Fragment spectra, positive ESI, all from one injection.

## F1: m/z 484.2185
83.0495:22 "C5H7O+"
109.0651:21 "C7H9O+"
177.0913:18 "C11H13O2+"
189.0916:19 "C12H13O2+"
229.1225:19 "C15H17O2+"
231.1007:19
241.1236:20
243.1024:18 "C15H15O3+"
255.1392:18
269.1177:20
283.1330:23
297.1486:20
301.1438:23 "C18H21O4+ (C5H13NO6 lost)"
311.1280:27
325.1439:31 "C20H21O4+ (C3H13NO6 lost)"
329.1388:23
339.1594:20 "C21H23O4+ (C2H11NO6 lost)"
343.1547:35 "C20H23O5+ (C3H11NO5 lost)"
353.1380:21 "C21H21O5+ (C2H13NO5 lost)"
357.1325:23
357.1702:23 "C21H25O5+ (C2H9NO5 lost)"
361.1650:23 "C20H25O6+ (C3H9NO4 lost)"
371.1494:47 "C21H23O6+ (C2H11NO4 lost)"
371.1869:19
385.1638:41 "C22H25O6+ (CH9NO4 lost)"
389.1603:44 "C21H25O7+ (C2H9NO3 lost)"
399.1398:23
403.1762:57 "C22H27O7+ (CH7NO3 lost)"
407.1746:21
413.1510:26
417.1541:39 "C22H25O8+ (CH9NO2 lost)"
421.1929:32
431.1652:70
435.1673:39
449.1800:100 "C23H29O9+ (H2O + NH3 lost)"
467.1968:43
Which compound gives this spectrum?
C23H34NO10+; most likely C23H30O10 as [M+NH4]+. No structure assigned. Estimated probability 0.95. RT 6.0 min.

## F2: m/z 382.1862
171.1167:13 "C13H15+"
213.1279:11 "C15H17O+ (C4H11NO6 lost)"
215.1277:100 "C11H19O4+ (C8H9NO3 lost)"
217.1226:13 "C14H17O2+ (C5H11NO5 lost)"
227.1074:11
229.1223:11 "C15H17O2+ (C4H11NO5 lost)"
231.1381:12 "C15H19O2+ (C4H9NO5 lost)"
241.1227:21 "C16H17O2+ (C3H11NO5 lost)"
245.1172:12 "C15H17O3+ (C4H11NO4 lost)"
245.1538:11 "C16H21O2+ (C3H7NO5 lost)"
255.1383:18 "C17H19O2+ (C2H9NO5 lost)"
257.1534:12 "C17H21O2+ (C2H7NO5 lost)"
259.1324:18 "C16H19O3+ (C3H9NO4 lost)"
269.1170:16 "C17H17O3+ (C2H11NO4 lost)"
273.1122:12 "C16H17O4+ (C3H11NO3 lost)"
273.1482:22 "C17H21O3+ (C2H7NO4 lost)"
283.1324:19 "C18H19O3+ (CH9NO4 lost)"
283.1688:12
287.1275:25 "C17H19O4+ (C2H9NO3 lost)"
291.1226:14 "C16H19O5+ (C3H9NO2 lost)"
291.1588:17 "C17H23O4+ (C2H5NO3 lost)"
301.1432:45 "C18H21O4+ (CH7NO3 lost)"
301.1790:12
305.1383:19 "C17H21O5+ (C2H7NO2 lost)"
315.1222:16 "C18H19O5+ (CH9NO2 lost)"
319.1537:53 "C18H23O5+ (CH5NO2 lost)"
329.1378:36 "C19H21O5+ (2 H2O + NH3 lost)"
329.1750:22
333.1339:21 "C18H21O6+ (CH7NO lost)"
347.1123:12
347.1493:91 "C19H23O6+ (H2O + NH3 lost)"
347.1865:25
365.1222:12
365.1594:89 "C19H25O7+ (NH3 lost)"
365.1967:14
382.1862:22 "precursor"
Best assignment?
C19H28NO7+; most likely C19H24O7 as [M+NH4]+. No structure assigned. Estimated probability 0.99. RT 6.1 min.

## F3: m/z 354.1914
159.1171:9 "C12H15+ (C6H13NO6 lost)"
171.1170:9 "C13H15+ (C5H13NO6 lost)"
173.0964:9 "C12H13O+ (C6H15NO5 lost)"
185.1327:12 "C14H17+ (C4H11NO6 lost)"
189.0911:10 "C12H13O2+ (C6H15NO4 lost)"
203.1071:11 "C13H15O2+ (C5H13NO4 lost)"
213.1276:12 "C15H17O+ (C3H11NO5 lost)"
217.1226:13 "C14H17O2+ (C4H11NO4 lost)"
227.1432:13 "C16H19O+ (C2H9NO5 lost)"
229.1584:9 "C16H21O+ (C2H7NO5 lost)"
231.1026:11
231.1381:21 "C15H19O2+ (C3H9NO4 lost)"
241.1230:10 "C16H17O2+ (C2H11NO4 lost)"
245.1175:11 "C15H17O3+ (C3H11NO3 lost)"
245.1539:22 "C16H21O2+ (C2H7NO4 lost)"
255.1382:17 "C17H19O2+ (CH9NO4 lost)"
259.0968:11 "C15H15O4+ (C3H13NO2 lost)"
259.1332:20 "C16H19O3+ (C2H9NO3 lost)"
273.1130:11 "C16H17O4+ (C2H11NO2 lost)"
273.1487:44 "C17H21O3+ (CH7NO3 lost)"
277.1076:10 "C15H17O5+ (C3H11NO lost)"
277.1438:15 "C16H21O4+ (C2H7NO2 lost)"
287.1279:10 "C17H19O4+ (CH9NO2 lost)"
291.1230:22 "C16H19O5+ (C2H9NO lost)"
291.1592:43 "C17H23O4+ (CH5NO2 lost)"
301.1438:41 "C18H21O4+ (2 H2O + NH3 lost)"
305.1032:8
305.1387:11 "C17H21O5+ (CH7NO lost)"
308.1518:9
319.1177:24
319.1543:100 "C18H23O5+ (H2O + NH3 lost)"
319.1895:10
336.1455:19
337.1279:34
337.1649:100 "C18H25O6+ (NH3 lost)"
354.1924:20 "precursor"
What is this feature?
C18H28NO6+; most likely C18H24O6 as [M+NH4]+. No structure assigned. Estimated probability 0.98. RT 6.1 min.

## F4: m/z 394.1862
211.1127:9 "C15H15O+ (C5H13NO6 lost)"
215.1069:10 "C14H15O2+ (C6H13NO5 lost)"
225.1281:11 "C16H17O+ (C4H11NO6 lost)"
227.1080:9
227.1448:9
229.1219:9 "C15H17O2+ (C5H11NO5 lost)"
243.1387:10 "C16H19O2+ (C4H9NO5 lost)"
253.1233:10 "C17H17O2+ (C3H11NO5 lost)"
255.1396:9
257.1173:9 "C16H17O3+ (C4H11NO4 lost)"
267.1381:14 "C18H19O2+ (C2H9NO5 lost)"
269.1540:10 "C18H21O2+ (C2H7NO5 lost)"
271.1330:15 "C17H19O3+ (C3H9NO4 lost)"
281.1173:11 "C18H17O3+ (C2H11NO4 lost)"
285.1487:17 "C18H21O3+ (C2H7NO4 lost)"
295.1329:13 "C19H19O3+ (CH9NO4 lost)"
299.1279:22 "C18H19O4+ (C2H9NO3 lost)"
299.1642:9 "C19H23O3+ (CH5NO4 lost)"
303.1591:9 "C18H23O4+ (C2H5NO3 lost)"
313.1436:39 "C19H21O4+ (CH7NO3 lost)"
313.1802:13
315.1595:9 "C19H23O4+ (CH5NO3 lost)"
317.1387:17 "C18H21O5+ (C2H7NO2 lost)"
327.1232:11 "C19H19O5+ (CH9NO2 lost)"
331.1541:44 "C19H23O5+ (CH5NO2 lost)"
331.1913:9
341.1386:31 "C20H21O5+ (2 H2O + NH3 lost)"
341.1755:16
345.1335:15 "C19H21O6+ (CH7NO lost)"
359.1490:83 "C20H23O6+ (H2O + NH3 lost)"
359.1864:25
362.1615:10
376.1767:15 "C20H26NO6+ (H2O lost)"
377.1598:100 "C20H25O7+ (NH3 lost)"
377.1977:16
394.1849:31 "precursor"
Annotation?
Ion formula C20H28NO7+; adduct and structure open. Estimated probability 1.00. RT 6.1 min.

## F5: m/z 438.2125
145.1014:12 "C11H13+"
157.1014:13 "C12H13+"
187.1120:12 "C13H15O+"
241.1229:17 "C16H17O2+ (C6H15NO6 lost)"
255.1383:16 "C17H19O2+ (C5H13NO6 lost)"
269.1176:14
269.1536:15 "C18H21O2+ (C4H11NO6 lost)"
279.1380:14 "C19H19O2+ (C3H13NO6 lost)"
283.1331:22
297.1126:13
297.1490:22 "C19H21O3+ (C3H11NO5 lost)"
311.1279:13 "C19H19O4+ (C3H13NO4 lost)"
311.1643:25 "C20H23O3+ (C2H9NO5 lost)"
315.1227:14
315.1593:20 "C19H23O4+ (C3H9NO4 lost)"
325.1435:25 "C20H21O4+ (C2H11NO4 lost)"
329.1384:20 "C19H21O5+ (C3H11NO3 lost)"
329.1757:22 "C20H25O4+ (C2H7NO4 lost)"
339.1596:29 "C21H23O4+ (CH9NO4 lost)"
343.1180:14 "C19H19O6+ (C3H13NO2 lost)"
343.1544:29 "C20H23O5+ (C2H9NO3 lost)"
357.1325:21
357.1701:56 "C21H25O5+ (CH7NO3 lost)"
361.1657:21 "C20H25O6+ (C2H7NO2 lost)"
367.1540:20 "C22H23O5+ (H9NO3 lost)"
371.1507:16
375.1425:21
375.1808:43 "C21H27O6+ (CH5NO2 lost)"
385.1649:57 "C22H25O6+ (2 H2O + NH3 lost)"
385.2036:14
389.1630:21
403.1361:25
403.1758:100 "C22H27O7+ (H2O + NH3 lost)"
421.1449:26
421.1934:66
438.2140:20 "precursor"
Which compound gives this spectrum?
C22H32NO8+; most likely C22H28O8 as [M+NH4]+. No structure assigned. Estimated probability 0.97. RT 6.1 min.

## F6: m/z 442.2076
173.0964:21 "C12H13O+"
227.1073:20 "C15H15O2+"
229.1227:21 "C15H17O2+"
241.1229:26 "C16H17O2+"
255.1018:20
255.1381:23
269.1176:27
273.1486:20 "C17H21O3+ (C4H11NO6 lost)"
283.1329:30 "C18H19O3+ (C3H13NO6 lost)"
287.1279:34
297.1487:19 "C19H21O3+ (C2H11NO6 lost)"
301.1437:38 "C18H21O4+ (C3H11NO5 lost)"
311.1278:27 "C19H19O4+ (C2H13NO5 lost)"
315.1226:29 "C18H19O5+ (C3H13NO4 lost)"
315.1592:26 "C19H23O4+ (C2H9NO5 lost)"
319.1545:27 "C18H23O5+ (C3H9NO4 lost)"
329.1387:53 "C19H21O5+ (C2H11NO4 lost)"
333.1329:25 "C18H21O6+ (C3H11NO3 lost)"
333.1703:20 "C19H25O5+ (C2H7NO4 lost)"
343.1541:40 "C20H23O5+ (CH9NO4 lost)"
343.1912:20
347.1491:51 "C19H23O6+ (C2H9NO3 lost)"
357.1332:30 "C20H21O6+ (CH11NO3 lost)"
361.1647:61 "C20H25O6+ (CH7NO3 lost)"
365.1600:31 "C19H25O7+ (C2H7NO2 lost)"
371.1485:25 "C21H23O6+ (H9NO3 lost)"
375.1443:49 "C20H23O7+ (CH9NO2 lost)"
379.1372:21
379.1755:42 "C20H27O7+ (CH5NO2 lost)"
389.1591:67 "C21H25O7+ (2 H2O + NH3 lost)"
389.1982:27
393.1548:46 "C20H25O8+ (CH7NO lost)"
407.1304:23
407.1702:100 "C21H27O8+ (H2O + NH3 lost)"
424.1804:29
425.1843:53
Identity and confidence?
C21H32NO9+; most likely C21H28O9 as [M+NH4]+. No structure assigned. Estimated probability 0.93. RT 6.1 min.

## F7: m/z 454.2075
186.1130:20 "C9H16NO3+"
229.1225:17 "C15H17O2+"
241.1227:21 "C16H17O2+"
253.1232:18
267.1383:20
271.1331:19 "C17H19O3+ (C5H13NO6 lost)"
281.1175:17
285.1487:20 "C18H21O3+ (C4H11NO6 lost)"
295.1329:24 "C19H19O3+ (C3H13NO6 lost)"
299.1281:27
313.1437:36 "C19H21O4+ (C3H11NO5 lost)"
323.1282:18 "C20H19O4+ (C2H13NO5 lost)"
327.1222:18 "C19H19O5+ (C3H13NO4 lost)"
327.1594:35 "C20H23O4+ (C2H9NO5 lost)"
331.1545:23 "C19H23O5+ (C3H9NO4 lost)"
341.1389:32 "C20H21O5+ (C2H11NO4 lost)"
341.1757:17 "C21H25O4+ (CH7NO5 lost)"
345.1329:18 "C19H21O6+ (C3H11NO3 lost)"
345.1702:24 "C20H25O5+ (C2H7NO4 lost)"
355.1542:36 "C21H23O5+ (CH9NO4 lost)"
355.1913:19
359.1493:47 "C20H23O6+ (C2H9NO3 lost)"
369.1311:19
373.1649:60 "C21H25O6+ (CH7NO3 lost)"
373.2029:21
377.1596:26 "C20H25O7+ (C2H7NO2 lost)"
383.1482:21 "C22H23O6+ (H9NO3 lost)"
383.1872:17
387.1445:32 "C21H23O7+ (CH9NO2 lost)"
391.1766:41 "C21H27O7+ (CH5NO2 lost)"
401.1587:54 "C22H25O7+ (2 H2O + NH3 lost)"
401.1985:30
405.1542:32 "C21H25O8+ (CH7NO lost)"
419.1702:100 "C22H27O8+ (H2O + NH3 lost)"
419.2094:27
437.1826:59
What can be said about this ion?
C22H32NO9+; most likely C22H28O9 as [M+NH4]+. No structure assigned. Estimated probability 0.95. RT 6.1 min.

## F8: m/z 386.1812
191.1067:14 "C12H15O2+ (C6H13NO6 lost)"
203.1067:21 "C13H15O2+ (C5H13NO6 lost)"
217.0867:14
217.1224:22 "C14H17O2+ (C4H11NO6 lost)"
227.1076:16 "C15H15O2+ (C3H13NO6 lost)"
229.1228:17 "C15H17O2+ (C3H11NO6 lost)"
231.1023:23
231.1379:19 "C15H19O2+ (C3H9NO6 lost)"
245.1176:38 "C15H17O3+ (C3H11NO5 lost)"
259.0967:17 "C15H15O4+ (C3H13NO4 lost)"
259.1332:23 "C16H19O3+ (C2H9NO5 lost)"
263.1280:24 "C15H19O4+ (C3H9NO4 lost)"
273.1124:39 "C16H17O4+ (C2H11NO4 lost)"
273.1481:20 "C17H21O3+ (CH7NO5 lost)"
277.1076:16 "C15H17O5+ (C3H11NO3 lost)"
277.1436:27 "C16H21O4+ (C2H7NO4 lost)"
287.1278:24 "C17H19O4+ (CH9NO4 lost)"
287.1642:19
291.1229:45 "C16H19O5+ (C2H9NO3 lost)"
291.1589:16 "C17H23O4+ (CH5NO4 lost)"
301.1074:16 "C17H17O5+ (CH11NO3 lost)"
301.1436:14
305.1386:53 "C17H21O5+ (CH7NO3 lost)"
305.1745:23
309.1333:27 "C16H21O6+ (C2H7NO2 lost)"
315.1592:16
319.1176:35 "C17H19O6+ (CH9NO2 lost)"
319.1545:17
323.1490:49 "C17H23O6+ (CH5NO2 lost)"
333.1332:42 "C18H21O6+ (2 H2O + NH3 lost)"
333.1701:34
337.1284:43 "C17H21O7+ (CH7NO lost)"
351.1437:100 "C18H23O7+ (H2O + NH3 lost)"
351.1811:41
369.1543:54 "C18H25O8+ (NH3 lost)"
369.1916:14
What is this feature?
C18H28NO8+; most likely C18H24O8 as [M+NH4]+. No structure assigned. Estimated probability 0.99. RT 6.1 min.

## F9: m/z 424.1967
107.0856:10 "C8H11+"
109.0651:11 "C7H9O+"
145.1015:11 "C11H13+"
183.1169:12 "C14H15+"
199.1124:11 "C14H15O+"
241.1233:16 "C16H17O2+ (C5H13NO6 lost)"
255.1380:17 "C17H19O2+ (C4H11NO6 lost)"
265.1228:13 "C18H17O2+ (C3H13NO6 lost)"
269.1176:17
269.1539:17 "C18H21O2+ (C3H9NO6 lost)"
283.1330:26 "C18H19O3+ (C3H11NO5 lost)"
283.1693:12 "C19H23O2+ (C2H7NO6 lost)"
287.1277:11 "C17H19O4+ (C4H11NO4 lost)"
297.1489:19 "C19H21O3+ (C2H9NO5 lost)"
299.1646:16 "C19H23O3+ (C2H7NO5 lost)"
301.1440:19 "C18H21O4+ (C3H9NO4 lost)"
311.1279:20 "C19H19O4+ (C2H11NO4 lost)"
311.1646:12 "C20H23O3+ (CH7NO5 lost)"
315.1225:13 "C18H19O5+ (C3H11NO3 lost)"
315.1592:23 "C19H23O4+ (C2H7NO4 lost)"
325.1437:23 "C20H21O4+ (CH9NO4 lost)"
325.1800:13
329.1386:31 "C19H21O5+ (C2H9NO3 lost)"
343.1541:50 "C20H23O5+ (CH7NO3 lost)"
343.1918:22
347.1495:18 "C19H23O6+ (C2H7NO2 lost)"
353.1377:10 "C21H21O5+ (H9NO3 lost)"
353.1757:12
357.1338:18 "C20H21O6+ (CH9NO2 lost)"
361.1651:47 "C20H25O6+ (CH5NO2 lost)"
371.1487:41 "C21H23O6+ (2 H2O + NH3 lost)"
371.1868:27
375.1441:25 "C20H23O7+ (CH7NO lost)"
389.1595:100 "C21H25O7+ (H2O + NH3 lost)"
389.1985:31
407.1697:73 "C21H27O8+ (NH3 lost)"
Identity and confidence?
C21H30NO8+; most likely C21H26O8 as [M+NH4]+. No structure assigned. Estimated probability 0.96. RT 6.1 min.

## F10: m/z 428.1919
203.1069:22 "C13H15O2+"
227.1072:23 "C15H15O2+"
231.1022:24 "C14H15O3+ (C6H15NO6 lost)"
241.1229:25
245.1176:29 "C15H17O3+ (C5H13NO6 lost)"
259.1332:23 "C16H19O3+ (C4H11NO6 lost)"
269.1178:22 "C17H17O3+ (C3H13NO6 lost)"
273.1123:32
273.1485:22 "C17H21O3+ (C3H9NO6 lost)"
287.1280:39 "C17H19O4+ (C3H11NO5 lost)"
287.1641:21 "C18H23O3+ (C2H7NO6 lost)"
291.1229:23 "C16H19O5+ (C4H11NO4 lost)"
301.1439:28 "C18H21O4+ (C2H9NO5 lost)"
305.1386:28 "C17H21O5+ (C3H9NO4 lost)"
315.1229:39 "C18H19O5+ (C2H11NO4 lost)"
315.1594:33 "C19H23O4+ (CH7NO5 lost)"
319.1178:21 "C17H19O6+ (C3H11NO3 lost)"
319.1544:30 "C18H23O5+ (C2H7NO4 lost)"
329.1383:31 "C19H21O5+ (CH9NO4 lost)"
329.1754:33
333.1333:52 "C18H21O6+ (C2H9NO3 lost)"
333.1702:29 "C19H25O5+ (CH5NO4 lost)"
343.1546:22
347.1487:55 "C19H23O6+ (CH7NO3 lost)"
347.1859:43
351.1443:33 "C18H23O7+ (C2H7NO2 lost)"
357.1701:22
361.1277:42 "C19H21O7+ (CH9NO2 lost)"
361.1658:29
365.1597:56 "C19H25O7+ (CH5NO2 lost)"
375.1431:51 "C20H23O7+ (2 H2O + NH3 lost)"
375.1814:49
379.1387:46 "C19H23O8+ (CH7NO lost)"
393.1541:100 "C20H25O8+ (H2O + NH3 lost)"
393.1928:57
411.1614:52
Which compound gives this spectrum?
C20H30NO9+; most likely C20H26O9 as [M+NH4]+. No structure assigned. Estimated probability 0.99. RT 6.1 min.

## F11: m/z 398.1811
215.1072:19 "C14H15O2+ (C5H13NO6 lost)"
217.1224:16 "C14H17O2+ (C5H11NO6 lost)"
229.1224:21 "C15H17O2+ (C4H11NO6 lost)"
243.1017:17
243.1383:19 "C16H19O2+ (C3H9NO6 lost)"
257.1175:30 "C16H17O3+ (C3H11NO5 lost)"
257.1535:19 "C17H21O2+ (C2H7NO6 lost)"
261.1124:15 "C15H17O4+ (C4H11NO4 lost)"
271.1331:23 "C17H19O3+ (C2H9NO5 lost)"
271.1691:15 "C18H23O2+ (CH5NO6 lost)"
273.1487:14 "C17H21O3+ (C2H7NO5 lost)"
275.1278:26 "C16H19O4+ (C3H9NO4 lost)"
285.1124:27 "C17H17O4+ (C2H11NO4 lost)"
285.1486:24 "C18H21O3+ (CH7NO5 lost)"
289.1437:29 "C17H21O4+ (C2H7NO4 lost)"
299.1280:22 "C18H19O4+ (CH9NO4 lost)"
299.1643:29
303.1229:39 "C17H19O5+ (C2H9NO3 lost)"
303.1593:25 "C18H23O4+ (CH5NO4 lost)"
317.1385:50 "C18H21O5+ (CH7NO3 lost)"
317.1751:40
321.1333:25 "C17H21O6+ (C2H7NO2 lost)"
321.1700:16 "C18H25O5+ (CH3NO3 lost)"
327.1594:22
331.1177:27 "C18H19O6+ (CH9NO2 lost)"
331.1546:18
335.1490:60 "C18H23O6+ (CH5NO2 lost)"
335.1859:18
345.1328:37 "C19H21O6+ (2 H2O + NH3 lost)"
345.1701:50
349.1283:36 "C18H21O7+ (CH7NO lost)"
349.1657:15
363.1436:100 "C19H23O7+ (H2O + NH3 lost)"
363.1814:67
381.1542:68 "C19H25O8+ (NH3 lost)"
381.1923:35
Annotation?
C19H28NO8+; most likely C19H24O8 as [M+NH4]+. No structure assigned. Estimated probability 0.99. RT 6.1 min.

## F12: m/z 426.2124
229.1223:16 "C15H17O2+ (C6H15NO6 lost)"
243.1382:16 "C16H19O2+ (C5H13NO6 lost)"
257.1174:15
267.1381:18 "C18H19O2+ (C3H13NO6 lost)"
271.1330:22
285.1125:19
285.1486:26 "C18H21O3+ (C3H11NO5 lost)"
289.1434:15 "C17H21O4+ (C4H11NO4 lost)"
295.1332:18 "C19H19O3+ (C2H13NO5 lost)"
299.1280:17 "C18H19O4+ (C3H13NO4 lost)"
299.1643:24 "C19H23O3+ (C2H9NO5 lost)"
303.1228:15
303.1592:19 "C18H23O4+ (C3H9NO4 lost)"
313.1071:15 "C18H17O5+ (C3H15NO3 lost)"
313.1436:34 "C19H21O4+ (C2H11NO4 lost)"
317.1384:21 "C18H21O5+ (C3H11NO3 lost)"
317.1752:17 "C19H25O4+ (C2H7NO4 lost)"
327.1594:36 "C20H23O4+ (CH9NO4 lost)"
331.1174:21 "C18H19O6+ (C3H13NO2 lost)"
331.1544:34 "C19H23O5+ (C2H9NO3 lost)"
341.1388:16 "C20H21O5+ (CH11NO3 lost)"
345.1331:23 "C19H21O6+ (C2H11NO2 lost)"
345.1699:55 "C20H25O5+ (CH7NO3 lost)"
349.1277:16 "C18H21O7+ (C3H11NO lost)"
349.1657:17 "C19H25O6+ (C2H7NO2 lost)"
355.1542:22 "C21H23O5+ (H9NO3 lost)"
359.1494:31 "C20H23O6+ (CH9NO2 lost)"
363.1437:32 "C19H23O7+ (C2H9NO lost)"
363.1813:32 "C20H27O6+ (CH5NO2 lost)"
373.1649:55 "C21H25O6+ (2 H2O + NH3 lost)"
377.1223:15
377.1603:25 "C20H25O7+ (CH7NO lost)"
391.1368:40
391.1756:100 "C21H27O7+ (H2O + NH3 lost)"
409.1469:27
409.1864:50 "C21H29O8+ (NH3 lost)"
What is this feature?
C21H32NO8+; most likely C21H28O8 as [M+NH4]+. No structure assigned. Estimated probability 0.97. RT 6.1 min.

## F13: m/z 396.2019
171.1167:11 "C13H15+"
197.1327:11 "C15H17+ (C5H13NO7 lost)"
199.1116:11 "C14H15O+ (C6H15NO6 lost)"
215.1069:11 "C14H15O2+ (C6H15NO5 lost)"
227.1075:13
227.1431:11 "C16H19O+ (C4H11NO6 lost)"
229.1224:12 "C15H17O2+ (C5H13NO5 lost)"
241.1225:17
255.1021:12
255.1379:25 "C17H19O2+ (C3H11NO5 lost)"
269.1178:12 "C17H17O3+ (C3H13NO4 lost)"
269.1536:23 "C18H21O2+ (C2H9NO5 lost)"
271.1690:12 "C18H23O2+ (C2H7NO5 lost)"
273.1125:11
273.1486:15 "C17H21O3+ (C3H9NO4 lost)"
283.1328:20 "C18H19O3+ (C2H11NO4 lost)"
287.1280:17 "C17H19O4+ (C3H11NO3 lost)"
287.1642:14 "C18H23O3+ (C2H7NO4 lost)"
297.1488:25 "C19H21O3+ (CH9NO4 lost)"
301.1074:15 "C17H17O5+ (C3H13NO2 lost)"
301.1437:28 "C18H21O4+ (C2H9NO3 lost)"
315.1227:20 "C18H19O5+ (C2H11NO2 lost)"
315.1592:51 "C19H23O4+ (CH7NO3 lost)"
319.1543:21 "C18H23O5+ (C2H7NO2 lost)"
325.1436:13 "C20H21O4+ (H9NO3 lost)"
329.1387:16 "C19H21O5+ (CH9NO2 lost)"
333.1329:27 "C18H21O6+ (C2H9NO lost)"
333.1699:44 "C19H25O5+ (CH5NO2 lost)"
343.1542:51 "C20H23O5+ (2 H2O + NH3 lost)"
347.1123:12
347.1495:17 "C19H23O6+ (CH7NO lost)"
361.1269:37
361.1651:100 "C20H25O6+ (H2O + NH3 lost)"
379.1372:32
379.1755:84 "C20H27O7+ (NH3 lost)"
396.2069:16
Best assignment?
C20H30NO7+; most likely C20H26O7 as [M+NH4]+. No structure assigned. Estimated probability 0.98. RT 6.1 min.

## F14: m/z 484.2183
109.0649:26 "C7H9O+"
173.0966:22 "C12H13O+"
177.0913:25 "C11H13O2+"
203.1068:22 "C13H15O2+"
227.1076:22 "C15H15O2+"
241.1238:24
283.1329:27
297.1481:23
301.1435:22 "C18H21O4+ (C5H13NO6 lost)"
311.1277:29
325.1438:42 "C20H21O4+ (C3H13NO6 lost)"
329.1389:29
339.1599:26 "C21H23O4+ (C2H11NO6 lost)"
343.1545:36 "C20H23O5+ (C3H11NO5 lost)"
353.1382:29 "C21H21O5+ (C2H13NO5 lost)"
357.1325:23
357.1699:29 "C21H25O5+ (C2H9NO5 lost)"
361.1656:22 "C20H25O6+ (C3H9NO4 lost)"
371.1483:50 "C21H23O6+ (C2H11NO4 lost)"
375.1422:21
375.1855:22
385.1642:37 "C22H25O6+ (CH9NO4 lost)"
385.2093:24 "C19H31NO7+•"
389.1595:50 "C21H25O7+ (C2H9NO3 lost)"
399.1400:27
403.1755:63 "C22H27O7+ (CH7NO3 lost)"
407.1743:22
413.1489:25
413.2056:27 "C20H31NO8+•"
417.1549:48 "C22H25O8+ (CH9NO2 lost)"
421.1903:46
431.1632:68
431.2128:26
435.1665:44 "C22H27O9+ (CH7NO lost)"
449.1810:100 "C23H29O9+ (H2O + NH3 lost)"
467.1911:43 "C23H31O10+ (NH3 lost)"
Best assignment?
Ion formula C23H34NO10+; adduct and structure open. Estimated probability 1.00. RT 6.1 min.

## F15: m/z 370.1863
159.1169:12 "C12H15+"
173.0964:11 "C12H13O+ (C6H15NO6 lost)"
177.0911:11 "C11H13O2+ (C7H15NO5 lost)"
187.1119:12 "C13H15O+ (C5H13NO6 lost)"
201.0911:12 "C13H13O2+ (C5H15NO5 lost)"
201.1273:13 "C14H17O+ (C4H11NO6 lost)"
203.1064:11 "C13H15O2+ (C5H13NO5 lost)"
215.1071:17
229.1225:26 "C15H17O2+ (C3H11NO5 lost)"
231.1380:11 "C15H19O2+ (C3H9NO5 lost)"
233.1177:16 "C14H17O3+ (C4H11NO4 lost)"
243.1382:20 "C16H19O2+ (C2H9NO5 lost)"
245.1542:12 "C16H21O2+ (C2H7NO5 lost)"
247.1334:21 "C15H19O3+ (C3H9NO4 lost)"
257.1174:26 "C16H17O3+ (C2H11NO4 lost)"
261.1126:15 "C15H17O4+ (C3H11NO3 lost)"
261.1489:18 "C16H21O3+ (C2H7NO4 lost)"
271.1330:21 "C17H19O3+ (CH9NO4 lost)"
275.0921:11 "C15H15O5+ (C3H13NO2 lost)"
275.1279:34 "C16H19O4+ (C2H9NO3 lost)"
289.1437:51 "C17H21O4+ (CH7NO3 lost)"
289.1791:12
293.1388:30 "C16H21O5+ (C2H7NO2 lost)"
303.1232:25 "C17H19O5+ (CH9NO2 lost)"
307.1180:15 "C16H19O6+ (C2H9NO lost)"
307.1541:49 "C17H23O5+ (CH5NO2 lost)"
317.1384:43 "C18H21O5+ (2 H2O + NH3 lost)"
317.1750:18
321.1335:28 "C17H21O6+ (CH7NO lost)"
335.1123:16
335.1491:100 "C18H23O6+ (H2O + NH3 lost)"
335.1859:23
353.1221:13
353.1599:76 "C18H25O7+ (NH3 lost)"
353.1964:12
370.1856:11 "precursor"
Identity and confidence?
C18H28NO7+; most likely C18H24O7 as [M+NH4]+. No structure assigned. Estimated probability 0.95. RT 6.1 min.

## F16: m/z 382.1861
157.1013:13 "C12H13+"
171.1170:14 "C13H15+"
173.0963:11 "C12H13O+"
203.1068:12 "C13H15O2+ (C6H13NO5 lost)"
213.1278:13 "C15H17O+ (C4H11NO6 lost)"
215.1075:11 "C14H15O2+ (C5H13NO5 lost)"
217.1225:11 "C14H17O2+ (C5H11NO5 lost)"
227.1073:16
231.1382:12 "C15H19O2+ (C4H9NO5 lost)"
241.1228:23 "C16H17O2+ (C3H11NO5 lost)"
243.1385:12 "C16H19O2+ (C3H9NO5 lost)"
245.1176:12 "C15H17O3+ (C4H11NO4 lost)"
255.1382:17 "C17H19O2+ (C2H9NO5 lost)"
257.1537:16 "C17H21O2+ (C2H7NO5 lost)"
259.1331:22 "C16H19O3+ (C3H9NO4 lost)"
269.1175:17 "C17H17O3+ (C2H11NO4 lost)"
273.1129:13 "C16H17O4+ (C3H11NO3 lost)"
273.1487:21 "C17H21O3+ (C2H7NO4 lost)"
283.1331:20 "C18H19O3+ (CH9NO4 lost)"
283.1691:12
287.1280:32 "C17H19O4+ (C2H9NO3 lost)"
287.1638:11 "C18H23O3+ (CH5NO4 lost)"
301.1438:52 "C18H21O4+ (CH7NO3 lost)"
301.1797:19
305.1387:24 "C17H21O5+ (C2H7NO2 lost)"
315.1228:19 "C18H19O5+ (CH9NO2 lost)"
319.1544:52 "C18H23O5+ (CH5NO2 lost)"
329.1385:41 "C19H21O5+ (2 H2O + NH3 lost)"
329.1753:30
333.1340:22 "C18H21O6+ (CH7NO lost)"
347.1489:100 "C19H23O6+ (H2O + NH3 lost)"
347.1861:39
365.1218:14
365.1599:97 "C19H25O7+ (NH3 lost)"
365.1974:20
382.1865:20 "precursor"
Best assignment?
C19H28NO7+; most likely C19H24O7 as [M+NH4]+. No structure assigned. Estimated probability 0.97. RT 6.2 min.

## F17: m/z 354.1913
159.1171:9 "C12H15+ (C6H13NO6 lost)"
171.1171:11 "C13H15+ (C5H13NO6 lost)"
185.1327:11 "C14H17+ (C4H11NO6 lost)"
203.1067:10 "C13H15O2+ (C5H13NO4 lost)"
213.1276:12 "C15H17O+ (C3H11NO5 lost)"
217.1225:16 "C14H17O2+ (C4H11NO4 lost)"
227.1431:12 "C16H19O+ (C2H9NO5 lost)"
231.1025:10
231.1381:21 "C15H19O2+ (C3H9NO4 lost)"
241.1229:10 "C16H17O2+ (C2H11NO4 lost)"
245.1174:16 "C15H17O3+ (C3H11NO3 lost)"
245.1540:20 "C16H21O2+ (C2H7NO4 lost)"
255.1380:15 "C17H19O2+ (CH9NO4 lost)"
259.0970:10 "C15H15O4+ (C3H13NO2 lost)"
259.1332:20 "C16H19O3+ (C2H9NO3 lost)"
262.1074:10
263.1280:20 "C15H19O4+ (C3H9NO2 lost)"
273.1130:10 "C16H17O4+ (C2H11NO2 lost)"
273.1487:43 "C17H21O3+ (CH7NO3 lost)"
276.1248:9
277.1074:9 "C15H17O5+ (C3H11NO lost)"
277.1435:15 "C16H21O4+ (C2H7NO2 lost)"
287.1280:11 "C17H19O4+ (CH9NO2 lost)"
291.1233:17 "C16H19O5+ (C2H9NO lost)"
291.1592:45 "C17H23O4+ (CH5NO2 lost)"
301.1438:40 "C18H21O4+ (2 H2O + NH3 lost)"
301.1797:10
304.1194:9
305.1390:13 "C17H21O5+ (CH7NO lost)"
319.1177:20
319.1543:98 "C18H23O5+ (H2O + NH3 lost)"
319.1895:9
322.1297:17
337.1279:27
337.1649:100 "C18H25O6+ (NH3 lost)"
354.1930:19 "precursor"
Best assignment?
C18H28NO6+; most likely C18H24O6 as [M+NH4]+. No structure assigned. Estimated probability 0.97. RT 6.2 min.

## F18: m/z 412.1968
201.1122:17 "C10H17O4+"
211.1124:11 "C15H15O+"
215.1074:12 "C14H15O2+ (C6H15NO6 lost)"
225.1284:12 "C16H17O+ (C4H13NO7 lost)"
227.1433:11 "C16H19O+ (C4H11NO7 lost)"
229.1229:14 "C15H17O2+ (C5H13NO6 lost)"
243.1383:17 "C16H19O2+ (C4H11NO6 lost)"
253.1235:13 "C17H17O2+ (C3H13NO6 lost)"
255.1384:11 "C17H19O2+ (C3H11NO6 lost)"
257.1175:17
257.1539:14 "C17H21O2+ (C3H9NO6 lost)"
271.1331:28 "C17H19O3+ (C3H11NO5 lost)"
275.1280:12 "C16H19O4+ (C4H11NO4 lost)"
285.1128:11 "C17H17O4+ (C3H13NO4 lost)"
285.1487:22 "C18H21O3+ (C2H9NO5 lost)"
289.1437:19 "C17H21O4+ (C3H9NO4 lost)"
299.1282:30 "C18H19O4+ (C2H11NO4 lost)"
303.1227:14 "C17H19O5+ (C3H11NO3 lost)"
303.1594:21 "C18H23O4+ (C2H7NO4 lost)"
313.1437:27 "C19H21O4+ (CH9NO4 lost)"
313.1802:11
317.1387:38 "C18H21O5+ (C2H9NO3 lost)"
327.1229:13 "C19H19O5+ (CH11NO3 lost)"
331.1542:49 "C19H23O5+ (CH7NO3 lost)"
331.1910:13
335.1494:22 "C18H23O6+ (C2H7NO2 lost)"
341.1384:12 "C20H21O5+ (H9NO3 lost)"
345.1332:27 "C19H21O6+ (CH9NO2 lost)"
349.1649:36 "C19H25O6+ (CH5NO2 lost)"
359.1489:43 "C20H23O6+ (2 H2O + NH3 lost)"
359.1867:19
363.1442:32 "C19H23O7+ (CH7NO lost)"
377.1226:11
377.1597:100 "C20H25O7+ (H2O + NH3 lost)"
377.1977:17
395.1712:58 "C20H27O8+ (NH3 lost)"
Annotation?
C20H30NO8+; most likely C20H26O8 as [M+NH4]+. No structure assigned. Estimated probability 0.97. RT 6.2 min.

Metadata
Source given for the study: Ocean Environmental Samples
Instrument: Q Exactive
Method: Q Exactive
Project: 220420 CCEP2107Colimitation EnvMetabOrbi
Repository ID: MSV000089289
